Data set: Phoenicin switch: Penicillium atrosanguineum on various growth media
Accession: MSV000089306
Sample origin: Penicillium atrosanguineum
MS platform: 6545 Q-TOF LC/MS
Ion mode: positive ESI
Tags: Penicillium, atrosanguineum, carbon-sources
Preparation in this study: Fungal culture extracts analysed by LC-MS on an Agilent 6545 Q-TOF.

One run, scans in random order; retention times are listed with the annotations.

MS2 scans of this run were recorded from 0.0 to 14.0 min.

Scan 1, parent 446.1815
(144.0810; 10) "C10H10N+";
(171.0916; 100) "C11H11N2+";
(188.0828; 6);
(199.0859; 25) "C12H11N2O+";
(230.0919; 5) "C12H12N3O2+ from *C1C(=O)NC(C)c2nc3ccccc3c(=O)n21"
Result: C24H23N5O4, seen as [M+H]+. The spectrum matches Fumiquinazoline a, CC1NC2N(C1=O)c1ccccc1C2(O)CC1C(=O)NC(C)c2nc3ccccc3c(=O)n21 (MSI level 2). (Organoheterocyclic compounds > Diazanaphthalenes). Elutes at 4.3 min.

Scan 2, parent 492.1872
(213.1022; 20) "C13H13N2O+";
(229.0969; 21) "C13H13N2O2+";
(244.0715; 11) "C12H10N3O3+";
(456.1659; 100) "C25H22N5O4+ loss of 2 H2O";
(457.1689; 7);
(474.1755; 75) "C25H24N5O5+ loss of H2O";
(492.1868; 14) "C25H26N5O6+ (precursor)"
Result: Ion C25H26N5O6+, likely [M+H]+ of C25H25N5O6; structure open. Likely class: Diazanaphthalenes. Elutes at 4.2 min.
Possible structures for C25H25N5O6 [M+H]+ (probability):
- CC1(CO)NC2N(C1=O)c1ccccc1C2(O)CC1C(=O)NC(C)(O)c2nc3ccccc3c(=O)n21 (in silico) (0.11)
- something else (0.89)

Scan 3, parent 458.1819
(213.1018; 77) "C13H13N2O+";
(228.0761; 8) "C12H10N3O2+";
(440.1719; 100) "C25H22N5O3+ loss of H2O";
(458.1824; 60) "C25H24N5O4+ (precursor)"
Result: Composition C25H24N5O4+; not identified further. Likely class: Diazanaphthalenes. Elutes at 4.7 min.

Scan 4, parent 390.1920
(193.0725; 77) "C8H9N4O2+ loss of C14H15N";
(198.1278; 9) "C14H16N+ loss of C8H8N4O2";
(322.1304; 100) "C17H16N5O2+ from *C12CC3C(=O)NC(=Cc4c[nH]cn4)C(=O)N3C1Nc1ccccc12";
(390.1931; 97) "C22H24N5O2+ (precursor)"
Result: Putatively Roquefortine C (C22H23N5O2, [M+H]+): C=CC(C)(C)C12CC3C(=O)NC(=Cc4c[nH]cn4)C(=O)N3C1Nc1ccccc12. Class: Indoles and derivatives. Elutes at 4.8 min.

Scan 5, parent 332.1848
(114.0548; 29) "C5H8NO2+";
(159.1169; 25) "C12H15+ loss of C7H11NO4";
(199.1108; 22) "C14H15O+ loss of C5H11NO3";
(201.1260; 25);
(210.1026; 31);
(227.1058; 68) "C15H15O2+ loss of C4H11NO2";
(237.1268; 48) "C17H17O+ loss of C2H9NO3";
(283.1313; 47) "C18H19O3+ loss of CH7NO";
(296.1645; 100) "C19H22NO2+ loss of 2 H2O";
(314.1762; 22) "C19H24NO3+ loss of H2O"
Result: Composition C19H26NO4+; not identified further. Elutes at 5.0 min.

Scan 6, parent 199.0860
(77.0385; 100) "C6H5+ loss of C6H6N2O";
(103.0539; 50) "C8H7+ loss of C4H4N2O";
(115.0531; 13);
(117.0693; 9) "C9H9+ loss of C3H2N2O";
(127.0542; 20) "C10H7+ loss of C2H4N2O";
(128.0495; 12) "C9H6N+ loss of C3H5NO";
(130.0653; 33) "C9H8N+ loss of C3H3NO";
(143.0735; 15) "C10H9N+•";
(144.0802; 22) "C10H10N+ loss of C2HNO";
(169.0751; 11) "C11H9N2+ loss of CH2O"
Result: Ion C12H11N2O+, likely [M+H]+ of C12H10N2O; structure open. Elutes at 4.1 min.

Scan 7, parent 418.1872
(81.0450; 13) "C4H5N2+";
(119.0236; 61);
(184.0386; 24) "C11H6NO2+";
(199.0624; 47) "C12H9NO2+•";
(215.0815; 28) "C12H11N2O2+";
(261.0769; 67) "C15H9N4O+ loss of C8H15NO2";
(274.0844; 100) "C16H10N4O+•";
(289.0721; 82) "C16H9N4O2+ loss of C7H15NO";
(290.0769; 15);
(333.0972; 68) "C18H13N4O3+ loss of C5H11N"
Result: Ion C23H24N5O3+, likely [M+H]+ of C23H23N5O3; structure open. Elutes at 4.4 min.

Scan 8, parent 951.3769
(213.1008; 16) "C11H11N5+•";
(440.1715; 54);
(458.1821; 100);
(476.1927; 81)
Result: Composition C50H51N10O10+; not identified further. Likely class: Diazanaphthalenes. This ion alone may not settle the call. Elutes at 4.6 min.

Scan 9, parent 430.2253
(109.1006; 6) "C8H13+";
(122.0258; 6);
(165.1618; 6);
(189.1614; 3);
(191.1768; 3);
(263.2003; 6) "C17H27O2+ loss of C4H9NO4S";
(273.1841; 14) "C18H25O2+ loss of C3H11NO4S";
(291.1956; 21) "C18H27O3+ loss of C3H9NO3S";
(309.2047; 53) "C18H29O4+ loss of C3H7NO2S";
(430.2245; 100) "C21H36NO6S+ (precursor)"
Result: Composition C21H36NO6S+; not identified further. Likely class: Carboxylic acids and derivatives. Elutes at 4.9 min.

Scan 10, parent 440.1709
(185.1081; 18) "C12H13N2+";
(213.1028; 100) "C13H13N2O+";
(228.0763; 12) "C12H10N3O2+"
Result: Composition C25H22N5O3+; not identified further. Elutes at 4.6 min.

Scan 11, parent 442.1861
(185.1077; 16) "C12H13N2+";
(213.1022; 100) "C13H13N2O+";
(230.0924; 20) "C12H12N3O2+";
(442.1873; 14) "C25H24N5O3+ (precursor)"
Result: Composition C25H24N5O3+; not identified further. Likely class: Diazanaphthalenes. Elutes at 5.1 min.

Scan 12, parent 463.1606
(169.0755; 100) "C11H9N2+";
(171.0540; 8);
(171.0913; 82) "C11H11N2+";
(183.0919; 56) "C12H11N2+";
(185.1074; 19) "C12H13N2+";
(199.0866; 11) "C12H11N2O+";
(211.0864; 33) "C13H11N2O+";
(213.0656; 8) "C12H9N2O2+";
(229.0968; 62) "C13H13N2O2+";
(355.1544; 10)
Result: Ion C24H23N4O6+, likely [M+H]+ of C24H22N4O6; structure open. Elutes at 4.7 min.

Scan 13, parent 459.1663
(185.1079; 8) "C12H13N2+";
(213.1025; 100) "C13H13N2O+";
(229.0607; 17) "C12H9N2O3+";
(241.0602; 12) "C13H9N2O3+";
(243.1132; 44) "C14H15N2O2+";
(271.1074; 98) "C15H15N2O3+ loss of C10H8N2O2";
(369.1694; 13) "C23H21N4O+ loss of C2H2O4";
(397.1656; 23) "C24H21N4O2+ loss of CH2O3";
(441.1563; 7) "C25H21N4O4+ loss of H2O";
(459.1658; 34) "C25H23N4O5+ (precursor)"
Result: Composition C25H23N4O5+; not identified further. Likely class: Carboxylic acids and derivatives. Elutes at 5.2 min.
Possible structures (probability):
- CC(=O)c1nc2ccccc2c(=O)n1C1CC2(OC1=O)c1ccccc1N1C(=O)C(C)(C)NC12 as [M+H]+ (0.09)
- CC(=O)c1nc2ccccc2c(=O)n1C(CC1(O)c2ccccc2N2C(=O)C(C)(C)NC21)C(=O)O as [M+H-H2O]+ (0.04)
- something else (0.87)

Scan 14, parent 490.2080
(185.1068; 7) "C12H13N2+";
(213.1023; 100) "C13H13N2O+";
(228.0765; 18) "C12H10N3O2+";
(260.1021; 6) "C13H14N3O3+";
(454.1858; 8) "C26H24N5O3+ loss of 2 H2O";
(472.1975; 22) "C26H26N5O4+ loss of H2O"
Result: Ion C26H28N5O5+, likely [M+H]+ of C26H27N5O5; structure open. Likely class: Diazanaphthalenes. Elutes at 4.8 min.

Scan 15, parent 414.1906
(135.0806; 42) "C9H11O+";
(150.0909; 100) "C9H12NO+";
(163.0754; 55) "C10H11O2+";
(165.0545; 17) "C9H9O3+";
(173.0942; 27);
(177.0914; 37) "C11H13O2+";
(196.0970; 35) "C10H14NO3+";
(219.1033; 16) "C16H13N+•";
(222.0770; 40);
(396.1816; 39) "C23H26NO5+ loss of H2O"
Result: Ion C23H28NO6+, likely [M+H]+ of C23H27NO6; structure open. Elutes at 4.5 min.

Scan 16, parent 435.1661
(58.0649; 15) "C3H8N+";
(147.0539; 13);
(182.0970; 13) "C13H12N+";
(183.0919; 100) "C12H11N2+";
(185.0707; 14) "C11H9N2O+";
(186.2207; 24);
(197.1084; 25);
(199.1236; 30) "C13H15N2+";
(225.0997; 33) "C11H15NO4+•";
(243.1123; 56) "C14H15N2O2+ loss of C9H8N2O3"
Result: Formula C23H22N4O5, ion [M+H]+. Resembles Tryptoquivaline Q (CC1(C)NC2N(C1=O)c1ccccc1C2(O)CC(C(=O)O)n1cnc2ccccc2c1=O) but not peak for peak; possibly an isomer. (Organoheterocyclic compounds / Diazanaphthalenes). Elutes at 4.2 min.

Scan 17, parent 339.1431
(55.0538; 13) "C4H7+";
(67.0537; 49) "C5H7+";
(81.0700; 14) "C6H9+";
(95.0851; 100) "C7H11+";
(173.0230; 42);
(175.0382; 13) "C10H7O3+ loss of C7H16O4";
(189.0194; 14);
(189.0548; 13) "C11H9O3+ loss of C6H14O4";
(191.0328; 10) "C10H7O4+ loss of C7H16O3";
(203.0339; 25)
Result: Ion C17H23O7+, likely [M+H]+ of C17H22O7; structure open. Elutes at 4.3 min.

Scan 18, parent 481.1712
(183.0920; 42) "C12H11N2+";
(186.0790; 23) "C11H10N2O+•";
(191.0808; 83) "C10H11N2O2+";
(211.0861; 36) "C13H11N2O+";
(383.1485; 16);
(401.1606; 66);
(445.1505; 21) "C24H21N4O5+ loss of 2 H2O";
(446.1579; 58) "C24H22N4O5+•";
(463.1608; 21) "C24H23N4O6+ loss of H2O";
(481.1702; 100) "C24H25N4O7+ (precursor)"
Result: Ion C24H25N4O7+, likely [M+H]+ of C24H24N4O7; structure open. Elutes at 4.5 min.
Possible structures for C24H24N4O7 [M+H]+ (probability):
- CC(O)c1nc2ccccc2c(=O)n1C(CC1(O)c2ccccc2N2C(=O)C(C)N(O)C21)C(=O)O (in silico) (0.10)
- something else (0.90)

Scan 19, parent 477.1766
(182.0969; 22) "C13H12N+";
(183.0919; 94) "C12H11N2+";
(185.1069; 83) "C12H13N2+";
(197.1070; 26) "C13H13N2+";
(199.1227; 25) "C13H15N2+";
(213.1035; 25);
(225.1009; 25);
(243.1128; 100) "C14H15N2O2+";
(271.1079; 11) "C15H15N2O3+";
(369.1703; 12)
Result: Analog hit: Tryptoquivaline Q | CC1(C)NC2N(C1=O)c1ccccc1C2(O)CC(C(=O)O)n1cnc2ccccc2c1=O | [M+H]+ | delta +42.0106 | +C2H2O. Ion C25H25N4O6+, neutral C25H24N4O6. The scaffold is a hypothesis. Elutes at 5.3 min.

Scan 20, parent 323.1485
(95.0849; 5) "C7H11+";
(109.1008; 6) "C8H13+";
(175.0392; 10) "C10H7O3+ loss of C7H16O3";
(259.1322; 6) "C16H19O3+ loss of CH2O2 + H2O";
(269.1167; 17) "C17H17O3+ loss of 3 H2O";
(287.1276; 100) "C17H19O4+ loss of 2 H2O"
Result: Ion C17H23O6+, likely [M+H]+ of C17H22O6; structure open. Elutes at 4.3 min.

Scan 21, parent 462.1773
(199.0871; 87) "C12H11N2O+";
(228.0767; 29) "C12H10N3O2+";
(426.1569; 100) "C24H20N5O3+ loss of 2 H2O";
(444.1665; 27) "C24H22N5O4+ loss of H2O"
Result: Ion C24H24N5O5+, likely [M+H]+ of C24H23N5O5; structure open. Likely class: Diazanaphthalenes. Elutes at 4.2 min.
Possible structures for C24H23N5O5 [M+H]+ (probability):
- 3-hydroxyfumiquinazoline a, CC1NC2N(C1=O)c1ccccc1C2(O)CC1C(=O)NC(C)(O)c2nc3ccccc3c(=O)n21 (0.18)
- something else (0.82)

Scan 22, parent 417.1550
(58.0651; 10) "C3H8N+";
(167.0603; 10) "C11H7N2+";
(182.0954; 19) "C13H12N+";
(183.0922; 100) "C12H11N2+";
(185.0711; 13) "C11H9N2O+";
(185.1080; 15) "C12H13N2+";
(197.1069; 19) "C13H13N2+";
(199.1229; 17) "C13H15N2+";
(225.1025; 20) "C14H13N2O+ loss of C9H8N2O3";
(243.1130; 45) "C14H15N2O2+ loss of C9H6N2O2"
Result: Composition C23H21N4O4+; not identified further. Elutes at 5.2 min.
Possible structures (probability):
- Tryptoquivaline Q, CC1(C)NC2N(C1=O)c1ccccc1C2(O)CC(C(=O)O)n1cnc2ccccc2c1=O as [M+H-H2O]+ (0.30)
- Tryptoquivaline U, CC1(C)NC2N(C1=O)c1ccccc1C21CC(n2cnc3ccccc3c2=O)C(=O)O1 as [M+H]+ (0.10)
- CCC1NC2N(C1=O)c1ccccc1C21CC(n2cnc3ccccc3c2=O)C(=O)O1 as [M+H]+ (in silico) (0.04)
- something else (0.56)

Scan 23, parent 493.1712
(56.0495; 14) "C3H6N+";
(58.0650; 22) "C3H8N+";
(69.0339; 9) "C4H5O+";
(129.0698; 22) "C10H9+";
(147.0556; 14) "C8H7N2O+";
(156.0807; 62) "C11H10N+";
(182.0840; 7);
(185.1055; 12);
(197.1069; 100) "C13H13N2+";
(213.1033; 9)
Result: Ion C25H25N4O7+, likely [M+H]+ of C25H24N4O7; structure open. Elutes at 5.1 min.

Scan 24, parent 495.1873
(191.0809; 17) "C10H11N2O2+";
(197.1073; 39) "C13H13N2+";
(225.1013; 24) "C14H13N2O+";
(269.1283; 15) "C16H17N2O2+";
(397.1660; 11);
(415.1765; 100);
(459.1655; 18) "C25H23N4O5+ loss of 2 H2O";
(460.1729; 38) "C25H24N4O5+•";
(477.1743; 8) "C25H25N4O6+ loss of H2O";
(495.1866; 79) "C25H27N4O7+ (precursor)"
Result: Ion C25H27N4O7+, likely [M+H]+ of C25H26N4O7; structure open. Elutes at 4.9 min.

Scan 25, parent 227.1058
(143.0863; 40) "C11H11+ loss of C4H4O2";
(153.0699; 69) "C12H9+ loss of C3H6O2";
(156.0935; 43) "C12H12+•";
(168.0924; 66) "C13H12+•";
(171.1169; 42) "C13H15+ loss of C2O2";
(184.0875; 42) "C13H12O+•";
(199.1129; 68);
(211.0753; 41) "C14H11O2+ loss of CH4";
(212.0845; 43);
(227.1057; 100) "C15H15O2+ (precursor)"
Result: Composition C15H15O2+; not identified further. Possibly formed in the source. Elutes at 5.0 min.
